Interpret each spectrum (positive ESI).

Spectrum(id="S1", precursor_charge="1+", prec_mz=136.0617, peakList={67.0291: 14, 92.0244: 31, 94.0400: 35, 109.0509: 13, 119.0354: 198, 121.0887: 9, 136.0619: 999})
[M+H]+ of Adenine (C5H5N5); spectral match. Nc1ncnc2[nH]cnc12. RT = 13.6 min CE 35.
Peak formulas, by exact mass: m/z 67.0291 C3H3N2+ | m/z 92.0244 C4H2N3+ | m/z 94.0400 C4H4N3+ | m/z 109.0509 C4H5N4+ | m/z 119.0354 C5H3N4+ | m/z 136.0619 C5H6N5+ (precursor)

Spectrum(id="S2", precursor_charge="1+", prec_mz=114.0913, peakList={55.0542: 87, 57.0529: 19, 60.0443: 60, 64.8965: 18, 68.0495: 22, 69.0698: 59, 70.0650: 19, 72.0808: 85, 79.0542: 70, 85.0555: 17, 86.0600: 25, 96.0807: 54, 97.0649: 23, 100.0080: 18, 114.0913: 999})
The ion is C6H12NO+. Estimated probability 1.00. RT = 13.6 min CE 35.
Peak formulas, by exact mass: m/z 55.0542 C4H7+ | m/z 60.0443 C2H6NO+ | m/z 68.0495 C4H6N+ | m/z 69.0698 C5H9+ | m/z 70.0650 C4H8N+ | m/z 72.0808 C4H10N+ | m/z 79.0542 C6H7+ | m/z 86.0600 C4H8NO+ | m/z 96.0807 C6H10N+ | m/z 97.0649 C6H9O+ | m/z 114.0913 C6H12NO+ (precursor)

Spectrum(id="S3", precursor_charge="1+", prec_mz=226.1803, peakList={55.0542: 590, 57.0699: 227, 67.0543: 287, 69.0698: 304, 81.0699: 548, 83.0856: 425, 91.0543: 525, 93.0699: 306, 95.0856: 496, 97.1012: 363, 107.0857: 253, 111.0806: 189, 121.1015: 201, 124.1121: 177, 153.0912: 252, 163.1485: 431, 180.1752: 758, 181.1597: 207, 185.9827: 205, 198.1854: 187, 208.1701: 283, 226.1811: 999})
The ion is C13H24NO2+. Estimated probability 1.00. RT = 13.6 min CE 35.
Peak formulas, by exact mass: m/z 55.0542 C4H7+ | m/z 57.0699 C4H9+ | m/z 67.0543 C5H7+ | m/z 69.0698 C5H9+ | m/z 81.0699 C6H9+ | m/z 83.0856 C6H11+ | m/z 91.0543 C7H7+ | m/z 93.0699 C7H9+ | m/z 95.0856 C7H11+ | m/z 97.1012 C7H13+ | m/z 107.0857 C8H11+ | m/z 111.0806 C7H11O+ | m/z 121.1015 C9H13+ | m/z 124.1121 C8H14N+ | m/z 153.0912 C9H13O2+ | m/z 163.1485 C12H19+ | m/z 180.1752 C12H22N+ | m/z 181.1597 C12H21O+ | m/z 198.1854 C12H24NO+ | m/z 208.1701 C13H22NO+ | m/z 226.1811 C13H24NO2+ (precursor)

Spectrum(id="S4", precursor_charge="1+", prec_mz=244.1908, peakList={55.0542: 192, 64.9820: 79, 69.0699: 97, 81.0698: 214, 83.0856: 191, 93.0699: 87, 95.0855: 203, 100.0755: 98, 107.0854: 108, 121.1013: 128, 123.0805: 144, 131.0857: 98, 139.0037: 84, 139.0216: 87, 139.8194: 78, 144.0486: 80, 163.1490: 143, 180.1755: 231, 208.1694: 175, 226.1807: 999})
Likely formula C13H25NO3 ([M+H]+, ion C13H26NO3+). Estimated probability 0.94. RT = 13.6 min CE 35.
Structure candidates for C13H25NO3 [M+H]+, most likely first: 13-amino-13-oxotridecanoic acid, NC(=O)CCCCCCCCCCCC(=O)O (in silico), p=0.21 | something else, p=0.79
Peak formulas, by exact mass: m/z 55.0542 C4H7+ | m/z 69.0699 C5H9+ | m/z 81.0698 C6H9+ | m/z 83.0856 C6H11+ | m/z 93.0699 C7H9+ | m/z 95.0855 C7H11+ | m/z 100.0755 C5H10NO+ | m/z 107.0854 C8H11+ | m/z 121.1013 C9H13+ | m/z 123.0805 C8H11O+ | m/z 131.0857 C10H11+ | m/z 163.1490 C12H19+ | m/z 180.1755 C12H22N+ | m/z 208.1694 C13H22NO+ | m/z 226.1807 C13H24NO2+

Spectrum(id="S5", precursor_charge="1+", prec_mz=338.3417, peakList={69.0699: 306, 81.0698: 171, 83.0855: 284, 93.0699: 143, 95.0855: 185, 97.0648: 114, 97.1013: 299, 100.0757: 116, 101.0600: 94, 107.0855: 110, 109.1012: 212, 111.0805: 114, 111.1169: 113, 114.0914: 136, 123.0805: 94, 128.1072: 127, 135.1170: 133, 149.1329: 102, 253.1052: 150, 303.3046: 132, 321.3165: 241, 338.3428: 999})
[M+H]+ of C22H43NO. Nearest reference: FA 22:1 amide; the fit is partial. RT = 13.6 min CE 35.
Peak formulas, by exact mass: m/z 69.0699 C5H9+ | m/z 81.0698 C6H9+ | m/z 83.0855 C6H11+ | m/z 93.0699 C7H9+ | m/z 95.0855 C7H11+ | m/z 97.0648 C6H9O+ | m/z 97.1013 C7H13+ | m/z 100.0757 C5H10NO+ | m/z 107.0855 C8H11+ | m/z 109.1012 C8H13+ | m/z 111.0805 C7H11O+ | m/z 111.1169 C8H15+ | m/z 114.0914 C6H12NO+ | m/z 128.1072 C7H14NO+ | m/z 135.1170 C10H15+ | m/z 149.1329 C11H17+ | m/z 303.3046 C22H39+ | m/z 338.3428 C22H44NO+ (precursor)

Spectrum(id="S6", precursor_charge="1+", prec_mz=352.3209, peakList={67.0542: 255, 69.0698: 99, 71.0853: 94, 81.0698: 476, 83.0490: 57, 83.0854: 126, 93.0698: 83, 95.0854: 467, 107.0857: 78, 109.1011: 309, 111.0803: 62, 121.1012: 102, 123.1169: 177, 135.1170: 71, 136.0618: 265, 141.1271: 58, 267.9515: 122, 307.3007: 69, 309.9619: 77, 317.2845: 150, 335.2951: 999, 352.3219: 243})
The ion is C22H42NO2+. Estimated probability 1.00. RT = 13.6 min CE 35.
Peak formulas, by exact mass: m/z 67.0542 C5H7+ | m/z 69.0698 C5H9+ | m/z 71.0853 C5H11+ | m/z 81.0698 C6H9+ | m/z 83.0490 C5H7O+ | m/z 83.0854 C6H11+ | m/z 93.0698 C7H9+ | m/z 95.0854 C7H11+ | m/z 107.0857 C8H11+ | m/z 109.1011 C8H13+ | m/z 111.0803 C7H11O+ | m/z 121.1012 C9H13+ | m/z 123.1169 C9H15+ | m/z 135.1170 C10H15+ | m/z 141.1271 C9H17O+ | m/z 317.2845 C22H37O+ | m/z 335.2951 C22H39O2+ | m/z 352.3219 C22H42NO2+ (precursor)

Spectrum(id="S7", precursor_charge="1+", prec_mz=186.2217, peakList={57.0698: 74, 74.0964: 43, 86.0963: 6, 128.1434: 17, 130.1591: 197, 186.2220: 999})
[M+H]+, C12H27N, CCCCN(CCCC)CCCC, Tributylamine [level 2] Stereochemistry is not determined. RT = 13.6 min CE 35.
Peak formulas, by exact mass: m/z 57.0698 C4H9+ | m/z 74.0964 C4H12N+ | m/z 86.0963 C5H12N+ | m/z 128.1434 C8H18N+ | m/z 130.1591 C8H20N+ | m/z 186.2220 C12H28N+ (precursor)

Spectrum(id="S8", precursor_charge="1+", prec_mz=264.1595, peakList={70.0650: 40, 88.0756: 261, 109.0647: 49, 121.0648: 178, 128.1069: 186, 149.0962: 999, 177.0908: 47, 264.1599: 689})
The ion is C15H22NO3+. Estimated probability 1.00. RT = 13.6 min CE 35.
Peak formulas, by exact mass: m/z 70.0650 C4H8N+ | m/z 88.0756 C4H10NO+ | m/z 109.0647 C7H9O+ | m/z 121.0648 C8H9O+ | m/z 128.1069 C7H14NO+ | m/z 149.0962 C10H13O+ | m/z 177.0908 C11H13O2+ | m/z 264.1599 C15H22NO3+ (precursor)

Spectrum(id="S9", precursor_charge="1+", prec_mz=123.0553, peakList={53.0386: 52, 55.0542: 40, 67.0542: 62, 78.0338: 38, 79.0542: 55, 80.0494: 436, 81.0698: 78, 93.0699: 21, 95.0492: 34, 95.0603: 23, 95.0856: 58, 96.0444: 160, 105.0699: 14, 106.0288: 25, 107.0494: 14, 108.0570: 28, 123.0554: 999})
Formula C6H6N2O, ion [M+H]+. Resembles Nicotinamide (NC(=O)c1cccnc1) but not peak for peak; possibly an isomer. Could also be Isonicotinamide (NC(=O)c1ccncc1). RT = 13.6 min CE 35.
Peak formulas, by exact mass: m/z 53.0386 C4H5+ | m/z 78.0338 C5H4N+ | m/z 80.0494 C5H6N+ | m/z 96.0444 C5H6NO+ | m/z 106.0288 C6H4NO+ | m/z 123.0554 C6H7N2O+ (precursor)

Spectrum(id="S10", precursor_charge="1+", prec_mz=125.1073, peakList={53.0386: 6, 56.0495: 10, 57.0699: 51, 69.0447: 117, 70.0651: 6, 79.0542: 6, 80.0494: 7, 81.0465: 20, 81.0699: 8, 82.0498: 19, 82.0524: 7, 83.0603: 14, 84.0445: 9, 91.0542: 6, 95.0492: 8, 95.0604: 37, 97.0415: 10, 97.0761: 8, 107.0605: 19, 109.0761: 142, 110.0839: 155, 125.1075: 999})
The ion is C7H13N2+. Estimated probability 1.00. RT = 13.6 min CE 35.
Peak formulas, by exact mass: m/z 56.0495 C3H6N+ | m/z 57.0699 C4H9+ | m/z 69.0447 C3H5N2+ | m/z 70.0651 C4H8N+ | m/z 80.0494 C5H6N+ | m/z 81.0699 C6H9+ | m/z 83.0603 C4H7N2+ | m/z 95.0604 C5H7N2+ | m/z 97.0761 C5H9N2+ | m/z 109.0761 C6H9N2+ | m/z 125.1075 C7H13N2+ (precursor)

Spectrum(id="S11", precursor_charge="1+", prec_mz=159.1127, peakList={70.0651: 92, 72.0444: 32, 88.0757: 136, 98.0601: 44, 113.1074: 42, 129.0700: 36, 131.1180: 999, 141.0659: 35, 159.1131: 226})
The ion is C7H15N2O2+. Class: Diazinanes. Estimated probability 1.00. RT = 13.6 min CE 35.
Peak formulas, by exact mass: m/z 70.0651 C4H8N+ | m/z 88.0757 C4H10NO+ | m/z 98.0601 C5H8NO+ | m/z 113.1074 C6H13N2+ | m/z 131.1180 C6H15N2O+ | m/z 159.1131 C7H15N2O2+ (precursor)

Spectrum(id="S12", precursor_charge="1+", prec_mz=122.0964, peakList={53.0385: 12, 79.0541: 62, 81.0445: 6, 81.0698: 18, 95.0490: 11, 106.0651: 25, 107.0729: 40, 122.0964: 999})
Likely formula C8H11N ([M+H]+, ion C8H12N+). Class: Pyridines and derivatives. Estimated probability 0.99. RT = 13.6 min CE 35.
Structure candidates for C8H11N [M+H]+, most likely first: 2,4,6-Trimethylpyridine, Cc1cc(C)nc(C)c1, p=0.41 | 2,3,6-trimethylpyridine, Cc1ccc(C)c(C)n1, p=0.06 | something else, p=0.53
Peak formulas, by exact mass: m/z 53.0385 C4H5+ | m/z 79.0541 C6H7+ | m/z 81.0698 C6H9+ | m/z 106.0651 C7H8N+ | m/z 107.0729 C7H9N+• | m/z 122.0964 C8H12N+ (precursor)

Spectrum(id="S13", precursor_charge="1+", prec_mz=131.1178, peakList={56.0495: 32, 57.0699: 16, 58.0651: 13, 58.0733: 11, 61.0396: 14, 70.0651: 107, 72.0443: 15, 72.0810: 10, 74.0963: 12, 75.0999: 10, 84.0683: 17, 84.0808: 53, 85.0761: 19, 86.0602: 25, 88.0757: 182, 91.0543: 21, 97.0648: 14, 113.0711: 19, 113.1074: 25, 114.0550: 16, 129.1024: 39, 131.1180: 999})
Level 3: C6H14N2O | [M+H]+ | 1-Piperazineethanol or isomer | OCCN1CCNCC1 Possibly an in-source product of S11. RT = 13.7 min CE 35.
Peak formulas, by exact mass: m/z 56.0495 C3H6N+ | m/z 58.0651 C3H8N+ | m/z 70.0651 C4H8N+ | m/z 84.0808 C5H10N+ | m/z 88.0757 C4H10NO+ | m/z 113.1074 C6H13N2+ | m/z 131.1180 C6H15N2O+ (precursor)

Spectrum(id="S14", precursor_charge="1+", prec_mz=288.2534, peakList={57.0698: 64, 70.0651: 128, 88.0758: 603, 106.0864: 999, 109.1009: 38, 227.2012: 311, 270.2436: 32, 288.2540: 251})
[M+H]+, C16H33NO3, CCCCCCCCCCCC(=O)N(CCO)CCO, Lauryl diethanolamide [level 2] The spectrum does not place double bonds or branches. RT = 13.7 min CE 35.
Peak formulas, by exact mass: m/z 57.0698 C4H9+ | m/z 70.0651 C4H8N+ | m/z 88.0758 C4H10NO+ | m/z 106.0864 C4H12NO2+ | m/z 109.1009 C8H13+ | m/z 227.2012 C14H27O2+ | m/z 270.2436 C16H32NO2+ | m/z 288.2540 C16H34NO3+ (precursor)

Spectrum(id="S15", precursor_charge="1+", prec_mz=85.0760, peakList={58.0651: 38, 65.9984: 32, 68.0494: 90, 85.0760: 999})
The ion is C4H9N2+. May be an in-source fragment. Estimated probability 1.00. RT = 13.7 min CE 35.
Peak formulas, by exact mass: m/z 58.0651 C3H8N+ | m/z 68.0494 C4H6N+ | m/z 85.0760 C4H9N2+ (precursor)

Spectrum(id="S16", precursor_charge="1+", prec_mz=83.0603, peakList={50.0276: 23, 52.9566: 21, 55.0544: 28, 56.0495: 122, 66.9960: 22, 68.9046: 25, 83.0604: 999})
The ion is C4H7N2+. May be an in-source fragment. Estimated probability 0.94. RT = 13.7 min CE 35.
Peak formulas, by exact mass: m/z 56.0495 C3H6N+ | m/z 83.0604 C4H7N2+ (precursor)

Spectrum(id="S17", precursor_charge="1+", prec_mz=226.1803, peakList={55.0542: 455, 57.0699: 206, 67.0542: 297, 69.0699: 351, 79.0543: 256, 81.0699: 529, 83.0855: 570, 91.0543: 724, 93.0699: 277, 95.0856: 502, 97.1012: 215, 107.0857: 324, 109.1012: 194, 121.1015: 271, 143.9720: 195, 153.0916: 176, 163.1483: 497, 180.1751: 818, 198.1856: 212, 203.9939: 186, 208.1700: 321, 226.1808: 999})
The ion is C13H24NO2+. Estimated probability 1.00. RT = 13.7 min CE 35.
Peak formulas, by exact mass: m/z 55.0542 C4H7+ | m/z 57.0699 C4H9+ | m/z 67.0542 C5H7+ | m/z 69.0699 C5H9+ | m/z 79.0543 C6H7+ | m/z 81.0699 C6H9+ | m/z 83.0855 C6H11+ | m/z 91.0543 C7H7+ | m/z 93.0699 C7H9+ | m/z 95.0856 C7H11+ | m/z 97.1012 C7H13+ | m/z 107.0857 C8H11+ | m/z 109.1012 C8H13+ | m/z 121.1015 C9H13+ | m/z 153.0916 C9H13O2+ | m/z 163.1483 C12H19+ | m/z 180.1751 C12H22N+ | m/z 198.1856 C12H24NO+ | m/z 208.1700 C13H22NO+ | m/z 226.1808 C13H24NO2+ (precursor)

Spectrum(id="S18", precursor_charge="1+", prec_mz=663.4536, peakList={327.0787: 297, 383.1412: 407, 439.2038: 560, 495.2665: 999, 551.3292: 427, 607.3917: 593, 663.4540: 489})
C42H63O4P, [M+H]+: Tris(2,4-di-tert-butylphenyl)phosphate or an isomer (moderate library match). CC(C)(C)c1ccc(OP(=O)(Oc2ccc(C(C)(C)C)cc2C(C)(C)C)Oc2ccc(C(C)(C)C)cc2C(C)(C)C)c(C(C)(C)C)c1. RT = 13.7 min CE 35.
Peak formulas, by exact mass: m/z 383.1412 C22H24O4P+ | m/z 439.2038 C26H32O4P+ | m/z 495.2665 C30H40O4P+ | m/z 551.3292 C34H48O4P+ | m/z 607.3917 C38H56O4P+ | m/z 663.4540 C42H64O4P+ (precursor)

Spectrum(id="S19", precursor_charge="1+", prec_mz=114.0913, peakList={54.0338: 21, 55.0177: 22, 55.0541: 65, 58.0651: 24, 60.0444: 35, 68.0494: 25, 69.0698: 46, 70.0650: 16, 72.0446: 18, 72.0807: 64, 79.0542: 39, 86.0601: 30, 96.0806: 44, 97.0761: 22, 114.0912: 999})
The ion is C6H12NO+. Class: Lactams. Estimated probability 1.00. RT = 13.7 min CE 35.
Peak formulas, by exact mass: m/z 54.0338 C3H4N+ | m/z 55.0177 C3H3O+ | m/z 55.0541 C4H7+ | m/z 58.0651 C3H8N+ | m/z 60.0444 C2H6NO+ | m/z 68.0494 C4H6N+ | m/z 69.0698 C5H9+ | m/z 70.0650 C4H8N+ | m/z 72.0446 C3H6NO+ | m/z 72.0807 C4H10N+ | m/z 79.0542 C6H7+ | m/z 86.0601 C4H8NO+ | m/z 96.0806 C6H10N+ | m/z 114.0912 C6H12NO+ (precursor)

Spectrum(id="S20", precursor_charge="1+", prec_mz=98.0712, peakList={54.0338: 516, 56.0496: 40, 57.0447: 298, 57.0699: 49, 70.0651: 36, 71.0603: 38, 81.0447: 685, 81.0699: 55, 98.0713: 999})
The ion is C4H8N3+. Estimated probability 1.00. RT = 13.7 min CE 35.
Peak formulas, by exact mass: m/z 54.0338 C3H4N+ | m/z 56.0496 C3H6N+ | m/z 57.0447 C2H5N2+ | m/z 71.0603 C3H7N2+ | m/z 81.0447 C4H5N2+ | m/z 98.0713 C4H8N3+ (precursor)

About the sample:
Source: Homo sapiens
MS platform: Thermo Orbitrap Fusion Lumos Tribrid
This injection: method: HILIC positive mode; clinical group: leukemia; material: pre-infusion CD19 CAR-T cells; outcome: Short term responders; sample source: CAR-T cells
Dataset: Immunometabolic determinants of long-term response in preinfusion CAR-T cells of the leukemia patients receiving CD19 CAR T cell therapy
